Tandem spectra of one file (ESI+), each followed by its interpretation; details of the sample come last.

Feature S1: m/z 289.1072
289.1076,44 precursor
272.1279,380
272.0998,108
271.0963,999 C16H15O4+
255.1014,110
243.1014,287 C15H15O3+
229.0858,108 C14H13O3+
227.1065,59 C15H15O2+
219.0651,88 C12H11O4+
215.0701,82 C13H11O3+
203.1064,170 C13H15O2+
201.0908,74 C13H13O2+
177.0545,57 C10H9O3+
161.0596,48 C10H9O2+
Annotation?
Composition C16H17O5+; not identified further. Possibly formed in the source. (p = 1.00). RT 4.2 min.

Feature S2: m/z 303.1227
303.1224,138 precursor
261.1118,45 C15H17O4+
246.0840,67
245.0807,999 C14H13O4+
243.1015,47 C15H15O3+
217.0858,105 C13H13O3+
Best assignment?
C17H19O5+; most likely C17H18O5 as [M+H]+. No structure assigned. (p = 0.85). RT 4.2 min.

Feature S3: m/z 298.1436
298.1436,209 precursor
281.1169,211 C18H17O3+
253.1221,400 C17H17O2+
240.1098,80
239.1065,999 C16H15O2+
225.1273,68 C16H17O+
225.0912,48 C15H13O2+
214.1153,270
213.1120,950
211.1116,225 C15H15O+
211.0753,185 C14H11O2+
196.1048,58
195.1014,225 C11H15O3+
183.0803,60 C13H11O+
What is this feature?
Composition C18H20NO3+; not identified further. (p = 1.00). RT 4.2 min.

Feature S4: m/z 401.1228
370.1000,53
369.0967,390 C20H17O7+
351.0861,148 C20H15O6+
323.0912,118 C19H15O5+
230.0891,86
229.0858,999 C14H13O3+
201.0908,132 C13H13O2+
Which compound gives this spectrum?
C21H21O8+; most likely C21H20O8 as [M+H]+. No structure assigned. (p = 0.74). RT 4.2 min.

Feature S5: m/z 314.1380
314.1384,999 precursor
297.1120,41 C18H17O4+
296.1278,72 C18H18NO3+
279.1014,49 C18H15O3+
269.1170,45 C17H17O3+
256.1047,41
255.1014,346 C16H15O3+
251.1064,87 C17H15O2+
244.0967,123 C14H14NO3+
229.0858,35 C14H13O3+
228.0735,46
227.0701,556 C14H11O3+
226.0861,56 C14H12NO2+
213.0546,45 C13H9O3+
What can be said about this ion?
Composition C18H20NO4+; not identified further. (p = 0.97). RT 4.1 min.

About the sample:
Organism or sample type: Streptomyces sp.
Mass spectrometer: Q Exactive
Run details: method: C18 reversed phase, positive mode DDA, Q Exactive; medium: ISP-2 agar; time: 14 days; extract: methanol; material: culture extract
Dataset: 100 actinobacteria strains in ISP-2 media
